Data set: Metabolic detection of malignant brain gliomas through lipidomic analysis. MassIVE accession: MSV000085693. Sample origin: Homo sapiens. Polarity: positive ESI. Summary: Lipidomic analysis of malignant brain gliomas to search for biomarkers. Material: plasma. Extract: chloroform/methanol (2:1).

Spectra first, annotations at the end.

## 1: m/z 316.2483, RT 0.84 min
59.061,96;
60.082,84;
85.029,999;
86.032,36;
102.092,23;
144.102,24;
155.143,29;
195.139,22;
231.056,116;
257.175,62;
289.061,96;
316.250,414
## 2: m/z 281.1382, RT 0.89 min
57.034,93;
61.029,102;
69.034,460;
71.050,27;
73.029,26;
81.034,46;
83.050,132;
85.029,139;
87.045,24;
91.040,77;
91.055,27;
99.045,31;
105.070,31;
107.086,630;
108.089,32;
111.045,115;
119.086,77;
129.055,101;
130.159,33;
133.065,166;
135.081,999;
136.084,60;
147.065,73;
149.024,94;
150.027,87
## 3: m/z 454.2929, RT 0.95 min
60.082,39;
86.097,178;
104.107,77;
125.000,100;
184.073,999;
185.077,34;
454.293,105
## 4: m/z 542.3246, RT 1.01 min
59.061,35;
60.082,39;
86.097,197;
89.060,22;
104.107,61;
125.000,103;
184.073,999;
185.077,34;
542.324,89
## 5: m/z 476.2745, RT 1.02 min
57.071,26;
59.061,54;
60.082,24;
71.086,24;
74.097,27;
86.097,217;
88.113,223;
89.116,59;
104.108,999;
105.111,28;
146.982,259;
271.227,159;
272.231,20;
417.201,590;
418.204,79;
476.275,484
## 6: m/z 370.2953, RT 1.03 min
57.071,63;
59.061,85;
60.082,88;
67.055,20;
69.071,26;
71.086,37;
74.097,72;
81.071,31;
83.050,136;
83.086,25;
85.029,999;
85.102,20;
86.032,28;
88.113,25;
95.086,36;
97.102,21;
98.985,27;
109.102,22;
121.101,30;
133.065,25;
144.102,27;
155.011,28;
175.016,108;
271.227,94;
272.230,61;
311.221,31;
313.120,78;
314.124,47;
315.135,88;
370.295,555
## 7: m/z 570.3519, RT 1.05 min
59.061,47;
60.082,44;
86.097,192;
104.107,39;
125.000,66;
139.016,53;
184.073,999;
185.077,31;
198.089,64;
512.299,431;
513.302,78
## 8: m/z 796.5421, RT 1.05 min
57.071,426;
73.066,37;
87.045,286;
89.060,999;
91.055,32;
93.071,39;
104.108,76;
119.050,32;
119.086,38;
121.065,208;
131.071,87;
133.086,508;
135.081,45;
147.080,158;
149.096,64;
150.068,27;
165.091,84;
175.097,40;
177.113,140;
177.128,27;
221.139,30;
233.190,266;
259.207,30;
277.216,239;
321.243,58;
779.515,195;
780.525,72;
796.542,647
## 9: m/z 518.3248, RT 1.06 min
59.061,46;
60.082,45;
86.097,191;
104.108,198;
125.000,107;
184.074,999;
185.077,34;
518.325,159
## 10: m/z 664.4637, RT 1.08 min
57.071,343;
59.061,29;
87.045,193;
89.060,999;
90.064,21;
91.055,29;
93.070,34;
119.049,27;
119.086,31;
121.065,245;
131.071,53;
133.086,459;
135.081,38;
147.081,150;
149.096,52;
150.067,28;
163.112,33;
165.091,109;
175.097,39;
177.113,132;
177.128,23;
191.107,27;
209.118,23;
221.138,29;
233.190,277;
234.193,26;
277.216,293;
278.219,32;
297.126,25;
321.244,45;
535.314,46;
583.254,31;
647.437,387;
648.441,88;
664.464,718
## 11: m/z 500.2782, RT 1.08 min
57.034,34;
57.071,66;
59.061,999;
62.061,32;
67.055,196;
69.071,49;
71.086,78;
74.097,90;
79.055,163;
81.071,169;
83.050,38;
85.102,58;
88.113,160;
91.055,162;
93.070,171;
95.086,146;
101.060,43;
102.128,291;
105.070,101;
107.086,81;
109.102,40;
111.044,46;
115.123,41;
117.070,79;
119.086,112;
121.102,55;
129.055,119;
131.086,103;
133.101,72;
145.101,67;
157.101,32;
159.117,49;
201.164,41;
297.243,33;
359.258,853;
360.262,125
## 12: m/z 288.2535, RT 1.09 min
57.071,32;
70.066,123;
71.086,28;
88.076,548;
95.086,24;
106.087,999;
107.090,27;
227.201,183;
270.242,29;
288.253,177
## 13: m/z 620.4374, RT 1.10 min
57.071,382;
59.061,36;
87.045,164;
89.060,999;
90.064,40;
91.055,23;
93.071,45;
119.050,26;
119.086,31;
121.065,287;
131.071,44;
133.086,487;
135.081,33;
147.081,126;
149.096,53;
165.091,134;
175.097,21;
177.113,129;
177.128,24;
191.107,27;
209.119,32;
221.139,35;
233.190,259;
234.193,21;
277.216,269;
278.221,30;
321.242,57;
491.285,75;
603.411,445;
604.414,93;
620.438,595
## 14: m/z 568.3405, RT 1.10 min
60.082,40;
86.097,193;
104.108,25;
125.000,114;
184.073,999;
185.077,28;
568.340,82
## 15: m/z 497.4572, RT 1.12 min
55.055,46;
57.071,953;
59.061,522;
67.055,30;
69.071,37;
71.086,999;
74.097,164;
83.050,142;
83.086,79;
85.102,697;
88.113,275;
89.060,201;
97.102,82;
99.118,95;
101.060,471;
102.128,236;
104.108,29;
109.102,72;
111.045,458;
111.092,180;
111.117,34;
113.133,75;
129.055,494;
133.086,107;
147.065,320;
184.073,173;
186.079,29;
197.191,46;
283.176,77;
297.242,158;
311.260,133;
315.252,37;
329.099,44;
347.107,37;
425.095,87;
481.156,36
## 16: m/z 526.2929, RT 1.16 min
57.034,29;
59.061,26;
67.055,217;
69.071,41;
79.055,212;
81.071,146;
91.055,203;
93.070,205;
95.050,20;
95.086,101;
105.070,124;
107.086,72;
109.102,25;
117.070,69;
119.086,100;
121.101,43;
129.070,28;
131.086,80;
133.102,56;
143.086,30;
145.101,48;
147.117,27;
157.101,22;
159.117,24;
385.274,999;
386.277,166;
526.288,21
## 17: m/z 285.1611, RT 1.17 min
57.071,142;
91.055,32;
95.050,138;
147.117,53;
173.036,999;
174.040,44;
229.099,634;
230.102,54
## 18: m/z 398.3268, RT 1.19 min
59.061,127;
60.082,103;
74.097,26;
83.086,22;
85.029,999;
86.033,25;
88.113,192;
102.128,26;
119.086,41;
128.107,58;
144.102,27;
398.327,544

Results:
1 (316.2483): acylcarnitine; CAR 10:0; C17H33NO4; [M+H]+.
2 (281.1382): The ion is C15H21O5+.
3 (454.2929): Main product ions: 184.073 C5H15NO4P+, 125.000 C2H6O4P+, 86.097 C5H12N+. Fragments are those of a lysophosphatidylcholine. Mass fits LPC 13:0, C21H44NO7P, as [M+H]+. The spectrum gives chain length, not branching or attachment site.
4 (542.3246): Fragment formulas: 184.073 C5H15NO4P+, 125.000 C2H6O4P+, 104.107 C5H14NO+, 86.097 C5H12N+. LPC 20:5, C28H48NO7P, [M+H]+; lysophosphatidylcholine by its class-specific fragments.
5 (476.2745): The ion is C21H44NNaO7P+. Likely class: Glycerophospholipids.
6 (370.2953): Assigned ions: 271.227 C16H31O3+, 85.029 C4H5O2+, 83.050 C5H7O+. Lipid: CAR 14:1 (C21H39NO4, [M+H]+).
7 (570.3519): Assigned ions: 198.089 C6H17NO4P+, 184.073 C5H15NO4P+, 125.000 C2H6O4P+, 86.097 C5H12N+. lysophosphatidylcholine; LPC 22:5; C30H52NO7P; [M+H]+.
8 (796.5421): Likely formula C40H74O14 ([M+NH4]+, ion C40H78NO14+). Likely class: Benzene and substituted derivatives. Confidence 0.97.
Candidates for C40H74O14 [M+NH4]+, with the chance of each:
  48% Triton X-100.13, CC(C)(C)CC(C)(C)c1ccc(OCCOCCOCCOCCOCCOCCOCCOCCOCCOCCOCCOCCOCCO)cc1
  15% CCCCCCCCc1ccc(OCCOCCOCCOCCOCCOCCOCCOCCOCCOCCOCCOCCOCCO)cc1
  37% something else
9 (518.3248): LPC 18:3, C26H48NO7P, [M+H]+; lysophosphatidylcholine by its class-specific fragments. The chain is known only by its carbons and double bonds.
10 (664.4637): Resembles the [M+NH4]+ spectrum of Nonoxynol-9 (CCCCCCCCCc1ccc(OCCOCCOCCOCCOCCOCCOCCOCCOCCO)cc1, m/z 634.4525); the precursor differs by +CH2O. 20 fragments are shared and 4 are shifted. So [M+NH4]+ of C34H62O11. The scaffold is a hypothesis.
11 (500.2782): Lipid: LPE 20:5 (C25H42NO7P, [M+H]+).
12 (288.2535): Level 2: Lauryl diethanolamide | C16H33NO3 | [M+H]+ | CCCCCCCCCCCC(=O)N(CCO)CCO Chain, branch and double-bond positions are not determined. Compound class: Lipids and lipid-like molecules / Fatty Acyls.
13 (620.4374): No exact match. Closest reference: Nonoxynol-9, CCCCCCCCCc1ccc(OCCOCCOCCOCCOCCOCCOCCOCCOCCO)cc1 ([M+NH4]+ 634.4525), shifted by -14.0157 (-CH2). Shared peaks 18, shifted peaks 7. Formula C32H58O10, [M+NH4]+. Suggests one CH2 fewer (demethylated form or lower homolog). The link is tentative.
14 (568.3405): [M+H]+ of LPC 22:6, C30H50NO7P (rule-based lipid annotation). Double-bond position and branching are not determined.
15 (497.4572): The ion is C31H61O4+. Likely class: Fatty Acyls.
16 (526.2929): [M+H]+ of LPE 22:6, C27H44NO7P (rule-based lipid annotation). The chain is known only by its carbons and double bonds.
17 (285.1611): Likely formula C15H25O3P ([M+H]+, ion C15H26O3P+). Likely class: Benzene and substituted derivatives. Confidence 0.98.
Candidates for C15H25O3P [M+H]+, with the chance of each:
  32% (2,4-ditert-butylphenoxy)-methylphosphinic acid, CC(C)(C)c1ccc(OP(C)(=O)O)c(C(C)(C)C)c1
  18% (2,4-ditert-butylphenyl) methyl hydrogen phosphite, COP(O)Oc1ccc(C(C)(C)C)cc1C(C)(C)C
  50% something else
18 (398.3268): Fragments are those of a acylcarnitine. Mass fits CAR 16:1, C23H43NO4, as [M+H]+.
